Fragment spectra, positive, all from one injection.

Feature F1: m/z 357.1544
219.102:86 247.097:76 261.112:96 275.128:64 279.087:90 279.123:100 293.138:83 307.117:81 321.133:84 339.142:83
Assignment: C17H25O8+; most likely C17H24O8 as [M+H]+. No structure assigned. Eluted at 13.0 min.
Fragment ions: 321.133: C17H21O6+; 307.117: C16H19O6+; 293.138: C16H21O5+; 279.123: C15H19O5+; 279.087: C14H15O6+; 275.128: C16H19O4+; 261.112: C15H17O4+; 247.097: C14H15O4+; 219.102: C13H15O3+

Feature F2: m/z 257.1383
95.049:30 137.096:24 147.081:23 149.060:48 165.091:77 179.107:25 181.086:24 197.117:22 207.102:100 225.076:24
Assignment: C13H21O5+; most likely C13H20O5 as [M+H]+. No structure assigned. Eluted at 13.1 min.
Fragment ions: 207.102: C12H15O3+; 197.117: C11H17O3+; 181.086: C10H13O3+; 179.107: C11H15O2+; 165.091: C10H13O2+; 147.081: C10H11O+; 137.096: C9H13O+; 95.049: C6H7O+

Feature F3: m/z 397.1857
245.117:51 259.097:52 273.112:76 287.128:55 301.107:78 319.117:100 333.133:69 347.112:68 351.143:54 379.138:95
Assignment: C20H29O8+; most likely C20H28O8 as [M+H]+. No structure assigned. Eluted at 13.1 min.
Fragment ions: 351.143: C18H23O7+; 333.133: C18H21O6+; 319.117: C17H19O6+; 301.107: C17H17O5+; 287.128: C17H19O4+; 245.117: C15H17O3+

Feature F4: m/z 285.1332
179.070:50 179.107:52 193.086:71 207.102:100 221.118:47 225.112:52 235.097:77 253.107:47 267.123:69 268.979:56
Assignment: C14H21O6+; most likely C14H20O6 as [M+H]+. No structure assigned. Eluted at 13.4 min.
Fragment ions: 267.123: C14H19O5+; 253.107: C13H17O5+; 235.097: C13H15O4+; 225.112: C12H17O4+; 221.118: C13H17O3+; 207.102: C12H15O3+; 193.086: C11H13O3+; 179.107: C11H15O2+; 179.070: C10H11O3+

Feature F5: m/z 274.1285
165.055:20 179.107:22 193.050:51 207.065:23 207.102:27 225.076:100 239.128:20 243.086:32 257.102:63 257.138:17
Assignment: C12H20NO6+; most likely C12H16O6 as [M+NH4]+. No structure assigned. Eluted at 13.4 min.
Fragment ions: 257.102: C12H17O6+; 243.086: C11H15O6+; 225.076: C11H13O5+; 207.065: C11H11O4+; 193.050: C10H9O4+; 179.107: C11H15O2+; 165.055: C9H9O3+

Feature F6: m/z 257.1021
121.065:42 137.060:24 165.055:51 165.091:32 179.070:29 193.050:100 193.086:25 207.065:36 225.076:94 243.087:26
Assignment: The ion is C12H17O6+. Eluted at 13.3 min.
Fragment ions: 243.087: C11H15O6+; 225.076: C11H13O5+; 207.065: C11H11O4+; 193.086: C11H13O3+; 193.050: C10H9O4+; 179.070: C10H11O3+; 165.091: C10H13O2+; 165.055: C9H9O3+; 137.060: C8H9O2+; 121.065: C8H9O+

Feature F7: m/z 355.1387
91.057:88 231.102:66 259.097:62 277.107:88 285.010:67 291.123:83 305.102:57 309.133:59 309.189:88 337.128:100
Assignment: C17H23O8+; most likely C17H22O8 as [M+H]+. No structure assigned. Eluted at 12.9 min.
Fragment ions: 337.128: C17H21O7+; 309.133: C16H21O6+; 305.102: C16H17O6+; 291.123: C16H19O5+; 277.107: C15H17O5+; 259.097: C15H15O4+; 231.102: C14H15O3+

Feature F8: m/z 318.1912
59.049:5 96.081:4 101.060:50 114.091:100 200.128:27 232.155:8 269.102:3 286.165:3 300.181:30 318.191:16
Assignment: C15H28NO6+; most likely C15H27NO6 as [M+H]+. No structure assigned. Likely class: Fatty Acyls. Eluted at 13.2 min.
Fragment ions: 318.191: C15H28NO6+ precursor; 300.181: C15H26NO5+; 232.155: C11H22NO4+; 200.128: C10H18NO3+; 114.091: C6H12NO+; 101.060: C5H9O2+; 96.081: C6H10N+; 59.049: C3H7O+

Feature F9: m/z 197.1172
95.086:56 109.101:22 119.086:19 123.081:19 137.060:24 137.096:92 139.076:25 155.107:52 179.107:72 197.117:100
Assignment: The ion is C11H17O3+. Eluted at 13.1 min.
Fragment ions: 197.117: C11H17O3+ precursor; 179.107: C11H15O2+; 155.107: C9H15O2+; 139.076: C8H11O2+; 137.096: C9H13O+; 137.060: C8H9O2+; 123.081: C8H11O+; 119.086: C9H11+; 109.101: C8H13+; 95.086: C7H11+

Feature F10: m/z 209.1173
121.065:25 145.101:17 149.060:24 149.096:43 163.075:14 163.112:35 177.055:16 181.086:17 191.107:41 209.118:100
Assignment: The ion is C12H17O3+. Eluted at 13.1 min.
Fragment ions: 209.118: C12H17O3+ precursor; 191.107: C12H15O2+; 181.086: C10H13O3+; 163.112: C11H15O+; 163.075: C10H11O2+; 149.096: C10H13O+; 149.060: C9H9O2+; 145.101: C11H13+; 121.065: C8H9O+

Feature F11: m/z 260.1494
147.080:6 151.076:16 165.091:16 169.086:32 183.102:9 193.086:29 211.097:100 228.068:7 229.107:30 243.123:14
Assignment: The ion is C12H22NO5+. Eluted at 12.8 min.
Fragment ions: 243.123: C12H19O5+; 229.107: C11H17O5+; 211.097: C11H15O4+; 193.086: C11H13O3+; 183.102: C10H15O3+; 169.086: C9H13O3+; 165.091: C10H13O2+; 151.076: C9H11O2+; 147.080: C10H11O+

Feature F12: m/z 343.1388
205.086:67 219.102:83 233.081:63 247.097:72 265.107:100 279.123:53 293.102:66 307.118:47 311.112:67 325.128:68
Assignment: C16H23O8+; most likely C16H22O8 as [M+H]+. No structure assigned. Eluted at 13.2 min.
Fragment ions: 325.128: C16H21O7+; 311.112: C15H19O7+; 307.118: C16H19O6+; 293.102: C15H17O6+; 279.123: C15H19O5+; 265.107: C14H17O5+; 247.097: C14H15O4+; 233.081: C13H13O4+; 219.102: C13H15O3+; 205.086: C12H13O3+

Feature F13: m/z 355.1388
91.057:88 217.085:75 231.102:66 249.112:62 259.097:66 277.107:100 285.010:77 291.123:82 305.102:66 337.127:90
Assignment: C17H23O8+; most likely C17H22O8 as [M+H]+. No structure assigned. Eluted at 13.3 min.
Fragment ions: 305.102: C16H17O6+; 291.123: C16H19O5+; 277.107: C15H17O5+; 259.097: C15H15O4+; 249.112: C14H17O4+; 231.102: C14H15O3+; 217.085: C13H13O3+

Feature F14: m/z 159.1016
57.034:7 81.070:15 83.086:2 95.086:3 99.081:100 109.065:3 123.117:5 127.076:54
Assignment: C8H15O3+; most likely C8H14O3 as [M+H]+. No structure assigned. Eluted at 13.2 min.
Fragment ions: 127.076: C7H11O2+; 99.081: C6H11O+; 81.070: C6H9+; 57.034: C3H5O+

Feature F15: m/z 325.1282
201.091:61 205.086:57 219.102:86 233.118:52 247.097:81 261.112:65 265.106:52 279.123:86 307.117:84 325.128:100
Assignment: C16H21O7+; most likely C16H20O7 as [M+H]+. No structure assigned. Eluted at 12.9 min.
Fragment ions: 325.128: C16H21O7+ precursor; 307.117: C16H19O6+; 279.123: C15H19O5+; 261.112: C15H17O4+; 247.097: C14H15O4+; 233.118: C14H17O3+; 219.102: C13H15O3+; 205.086: C12H13O3+; 201.091: C13H13O2+

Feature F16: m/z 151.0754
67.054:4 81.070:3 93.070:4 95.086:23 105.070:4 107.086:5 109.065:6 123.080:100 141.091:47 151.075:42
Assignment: The ion is C9H11O2+. Eluted at 13.1 min.
Fragment ions: 151.075: C9H11O2+ precursor; 123.080: C8H11O+; 109.065: C7H9O+; 107.086: C8H11+; 95.086: C7H11+

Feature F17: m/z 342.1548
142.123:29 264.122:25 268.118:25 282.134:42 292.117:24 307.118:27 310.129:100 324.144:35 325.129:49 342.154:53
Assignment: The ion is C16H24NO7+. Eluted at 13.3 min.
Fragment ions: 342.154: C16H24NO7+ precursor; 325.129: C16H21O7+; 324.144: C16H22NO6+; 310.129: C15H20NO6+; 307.118: C16H19O6+; 282.134: C14H20NO5+; 268.118: C13H18NO5+; 142.123: C8H16NO+

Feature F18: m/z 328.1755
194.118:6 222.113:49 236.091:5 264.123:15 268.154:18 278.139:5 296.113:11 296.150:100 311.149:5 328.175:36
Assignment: The ion is C16H26NO6+. Eluted at 13.3 min.
Fragment ions: 328.175: C16H26NO6+ precursor; 311.149: C16H23O6+; 296.150: C15H22NO5+; 278.139: C15H20NO4+; 268.154: C14H22NO4+; 264.123: C14H18NO4+; 222.113: C12H16NO3+; 194.118: C11H16NO2+

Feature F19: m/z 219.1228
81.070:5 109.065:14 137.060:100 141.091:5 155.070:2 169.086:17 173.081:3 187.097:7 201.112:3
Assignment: C10H19O5+; most likely C10H18O5 as [M+H]+. No structure assigned. Eluted at 12.9 min.
Fragment ions: 187.097: C9H15O4+; 169.086: C9H13O3+; 141.091: C8H13O2+; 137.060: C8H9O2+; 109.065: C7H9O+; 81.070: C6H9+

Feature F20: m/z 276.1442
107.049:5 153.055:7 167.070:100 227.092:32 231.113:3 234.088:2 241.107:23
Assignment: C12H22NO6+; most likely C12H18O6 as [M+NH4]+. No structure assigned. Eluted at 12.9 min.
Fragment ions: 241.107: C12H17O5+; 227.092: C11H15O5+; 167.070: C9H11O3+; 107.049: C7H7O+

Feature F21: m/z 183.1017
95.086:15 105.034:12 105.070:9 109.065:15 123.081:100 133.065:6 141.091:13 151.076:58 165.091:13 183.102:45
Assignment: Level 3: related to the [M+H-H2O]+ ion of Vanylglycol, COc1cc(C(O)CO)ccc1O, with +CH4 (+16.0313 Da). (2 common, 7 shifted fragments) That gives C10H15O3+. The scaffold is a hypothesis. Eluted at 13.3 min.
Fragment ions: 183.102: C10H15O3+ precursor; 165.091: C10H13O2+; 151.076: C9H11O2+; 141.091: C8H13O2+; 123.081: C8H11O+; 109.065: C7H9O+; 95.086: C7H11+

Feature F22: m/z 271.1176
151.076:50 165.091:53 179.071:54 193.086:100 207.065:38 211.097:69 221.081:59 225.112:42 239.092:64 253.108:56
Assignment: The ion is C13H19O6+. Eluted at 13.0 min.
Fragment ions: 253.108: C13H17O5+; 239.092: C12H15O5+; 225.112: C12H17O4+; 221.081: C12H13O4+; 211.097: C11H15O4+; 207.065: C11H11O4+; 193.086: C11H13O3+; 179.071: C10H11O3+; 165.091: C10H13O2+; 151.076: C9H11O2+

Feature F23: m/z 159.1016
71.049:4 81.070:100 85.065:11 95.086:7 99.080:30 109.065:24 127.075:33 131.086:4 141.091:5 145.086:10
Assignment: Level 3: related to the [M+H]+ ion of Terrein, CCCC1CC(=O)C(=O)C1=O, with +H4 (+4.0313 Da). (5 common, 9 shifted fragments) Formula C8H14O3, [M+H]+. The link is tentative. Eluted at 12.9 min.
Fragment ions: 141.091: C8H13O2+; 127.075: C7H11O2+; 109.065: C7H9O+; 99.080: C6H11O+; 95.086: C7H11+; 85.065: C5H9O+; 81.070: C6H9+; 71.049: C4H7O+

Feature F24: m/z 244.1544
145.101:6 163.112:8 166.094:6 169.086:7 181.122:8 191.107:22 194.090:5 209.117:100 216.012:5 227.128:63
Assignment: The ion is C12H22NO4+. Eluted at 13.1 min.
Fragment ions: 227.128: C12H19O4+; 209.117: C12H17O3+; 191.107: C12H15O2+; 181.122: C11H17O2+; 169.086: C9H13O3+; 163.112: C11H15O+; 145.101: C11H13+

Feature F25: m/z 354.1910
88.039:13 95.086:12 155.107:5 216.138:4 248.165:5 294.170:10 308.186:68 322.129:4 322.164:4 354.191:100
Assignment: C18H28NO6+; most likely C18H27NO6 as [M+H]+. No structure assigned. Likely class: Carboxylic acids and derivatives. Eluted at 12.9 min.
Fragment ions: 354.191: C18H28NO6+ precursor; 308.186: C17H26NO4+; 294.170: C16H24NO4+; 248.165: C15H22NO2+; 216.138: C14H18NO+; 155.107: C9H15O2+; 95.086: C7H11+; 88.039: C3H6NO2+

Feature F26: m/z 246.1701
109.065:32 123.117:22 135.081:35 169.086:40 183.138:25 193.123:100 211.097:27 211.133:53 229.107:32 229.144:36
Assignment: C12H24NO4+; most likely C12H20O4 as [M+NH4]+. No structure assigned. Eluted at 13.1 min.
Fragment ions: 229.144: C12H21O4+; 211.133: C12H19O3+; 193.123: C12H17O2+; 183.138: C11H19O2+; 169.086: C9H13O3+; 135.081: C9H11O+; 123.117: C9H15+; 109.065: C7H9O+

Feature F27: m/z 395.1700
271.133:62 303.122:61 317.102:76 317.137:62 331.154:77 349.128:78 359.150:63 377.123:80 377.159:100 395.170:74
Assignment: C20H27O8+; most likely C20H26O8 as [M+H]+. No structure assigned. Eluted at 13.2 min.
Fragment ions: 395.170: C20H27O8+ precursor; 377.159: C20H25O7+; 359.150: C20H23O6+; 349.128: C18H21O7+; 331.154: C19H23O5+; 317.102: C17H17O6+; 303.122: C17H19O5+; 271.133: C17H19O3+

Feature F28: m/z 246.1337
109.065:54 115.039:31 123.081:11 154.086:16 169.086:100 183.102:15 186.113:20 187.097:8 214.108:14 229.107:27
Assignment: The ion is C11H20NO5+. Eluted at 12.9 min.
Fragment ions: 229.107: C11H17O5+; 214.108: C10H16NO4+; 187.097: C9H15O4+; 186.113: C9H16NO3+; 183.102: C10H15O3+; 169.086: C9H13O3+; 154.086: C8H12NO2+; 123.081: C8H11O+; 115.039: C5H7O3+; 109.065: C7H9O+

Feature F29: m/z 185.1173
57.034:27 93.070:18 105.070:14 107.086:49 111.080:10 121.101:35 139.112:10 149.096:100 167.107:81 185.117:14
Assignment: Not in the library, but it fragments like Loliolide (CC1(C)CC(O)CC2(C)OC(=O)C=C12) offset by -12.0000 = -C. (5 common, 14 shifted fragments) So [M+H]+ of C10H16O3. The scaffold is a hypothesis. Eluted at 12.9 min.
Fragment ions: 185.117: C10H17O3+ precursor; 167.107: C10H15O2+; 149.096: C10H13O+; 139.112: C9H15O+; 121.101: C9H13+; 111.080: C7H11O+; 107.086: C8H11+; 105.070: C8H9+; 93.070: C7H9+

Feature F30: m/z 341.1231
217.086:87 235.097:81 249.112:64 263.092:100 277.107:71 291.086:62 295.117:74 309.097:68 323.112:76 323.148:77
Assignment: C16H21O8+; most likely C16H20O8 as [M+H]+. No structure assigned. Eluted at 13.2 min.
Fragment ions: 323.112: C16H19O7+; 309.097: C15H17O7+; 295.117: C15H19O6+; 291.086: C15H15O6+; 277.107: C15H17O5+; 263.092: C14H15O5+; 249.112: C14H17O4+; 235.097: C13H15O4+; 217.086: C13H13O3+

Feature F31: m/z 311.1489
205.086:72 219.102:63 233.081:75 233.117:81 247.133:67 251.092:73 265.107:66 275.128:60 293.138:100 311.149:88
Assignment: C16H23O6+; most likely C16H22O6 as [M+H]+. No structure assigned. Eluted at 13.3 min.
Fragment ions: 311.149: C16H23O6+ precursor; 293.138: C16H21O5+; 275.128: C16H19O4+; 265.107: C14H17O5+; 251.092: C13H15O5+; 247.133: C15H19O3+; 233.117: C14H17O3+; 233.081: C13H13O4+; 219.102: C13H15O3+; 205.086: C12H13O3+

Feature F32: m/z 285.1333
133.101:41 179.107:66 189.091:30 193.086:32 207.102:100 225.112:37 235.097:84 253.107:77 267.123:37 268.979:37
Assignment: C14H21O6+; most likely C14H20O6 as [M+H]+. No structure assigned. Eluted at 13.0 min.
Fragment ions: 267.123: C14H19O5+; 253.107: C13H17O5+; 235.097: C13H15O4+; 225.112: C12H17O4+; 207.102: C12H15O3+; 193.086: C11H13O3+; 189.091: C12H13O2+; 179.107: C11H15O2+; 133.101: C10H13+

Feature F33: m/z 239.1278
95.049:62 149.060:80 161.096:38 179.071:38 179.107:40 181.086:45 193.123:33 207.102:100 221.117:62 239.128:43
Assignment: The ion is C13H19O4+. Eluted at 13.2 min.
Fragment ions: 239.128: C13H19O4+ precursor; 221.117: C13H17O3+; 207.102: C12H15O3+; 193.123: C12H17O2+; 181.086: C10H13O3+; 179.107: C11H15O2+; 179.071: C10H11O3+; 161.096: C11H13O+; 149.060: C9H9O2+; 95.049: C6H7O+

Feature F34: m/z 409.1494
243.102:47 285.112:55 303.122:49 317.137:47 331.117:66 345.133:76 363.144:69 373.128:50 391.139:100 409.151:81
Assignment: C20H25O9+; most likely C20H24O9 as [M+H]+. No structure assigned. Eluted at 13.3 min.
Fragment ions: 409.151: C20H25O9+ precursor; 391.139: C20H23O8+; 373.128: C20H21O7+; 363.144: C19H23O7+; 345.133: C19H21O6+; 303.122: C17H19O5+; 285.112: C17H17O4+; 243.102: C15H15O3+

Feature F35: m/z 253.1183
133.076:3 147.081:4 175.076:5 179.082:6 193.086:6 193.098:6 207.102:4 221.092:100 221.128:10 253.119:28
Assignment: C12H17N2O4+; most likely C12H16N2O4 as [M+H]+. No structure assigned. Eluted at 13.4 min.
Structure candidates for C12H16N2O4 [M+H]+, most likely first: 0.05 COC(=O)CCc1cnc(CCC(=O)OC)nc1; 0.05 methyl 3-[5-(3-methoxy-3-oxopropyl)pyrazin-2-yl]propanoate, COC(=O)CCc1cnc(CCC(=O)OC)cn1; 0.90 other
Fragment ions: 253.119: C12H17N2O4+ precursor; 221.092: C11H13N2O3+; 193.098: C10H13N2O2+; 193.086: C11H13O3+; 179.082: C9H11N2O2+; 175.076: C11H11O2+

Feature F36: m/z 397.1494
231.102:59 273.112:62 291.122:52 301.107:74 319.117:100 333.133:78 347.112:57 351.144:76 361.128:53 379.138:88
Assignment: C19H25O9+; most likely C19H24O9 as [M+H]+. No structure assigned. Eluted at 13.1 min.
Fragment ions: 361.128: C19H21O7+; 351.144: C18H23O7+; 347.112: C18H19O7+; 333.133: C18H21O6+; 319.117: C17H19O6+; 301.107: C17H17O5+; 291.122: C16H19O5+; 273.112: C16H17O4+; 231.102: C14H15O3+

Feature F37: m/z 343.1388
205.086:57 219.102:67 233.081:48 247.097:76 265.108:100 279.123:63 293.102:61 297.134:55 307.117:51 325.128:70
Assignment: C16H23O8+; most likely C16H22O8 as [M+H]+. No structure assigned. Eluted at 12.8 min.
Fragment ions: 325.128: C16H21O7+; 307.117: C16H19O6+; 297.134: C15H21O6+; 293.102: C15H17O6+; 279.123: C15H19O5+; 265.108: C14H17O5+; 247.097: C14H15O4+; 233.081: C13H13O4+; 219.102: C13H15O3+; 205.086: C12H13O3+

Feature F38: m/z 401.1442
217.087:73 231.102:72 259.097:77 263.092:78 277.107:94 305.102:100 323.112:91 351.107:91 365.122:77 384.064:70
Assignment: C18H25O10+; most likely C18H24O10 as [M+H]+. No structure assigned. Eluted at 12.9 min.
Fragment ions: 351.107: C17H19O8+; 323.112: C16H19O7+; 305.102: C16H17O6+; 277.107: C15H17O5+; 263.092: C14H15O5+; 259.097: C15H15O4+; 231.102: C14H15O3+; 217.087: C13H13O3+

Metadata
Listed for the study as a whole: Synechococcus, environmental samples
Mass spectrometer: Q Exactive HF
Study design: Interlaboratory comparison of LC-MS/MS analysis of marine dissolved organic matter (DOM) and an algae extract. Samples include an algae extract, a marine DOM sample, and mixtures of the two at different ratios, with QC mix and water blanks.
Preparation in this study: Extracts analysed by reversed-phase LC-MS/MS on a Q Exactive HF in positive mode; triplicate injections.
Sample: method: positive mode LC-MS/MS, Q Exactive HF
Study: DOM Interlab-LCMS 2021 - Lab24
Keywords: InterLab Study, DOM
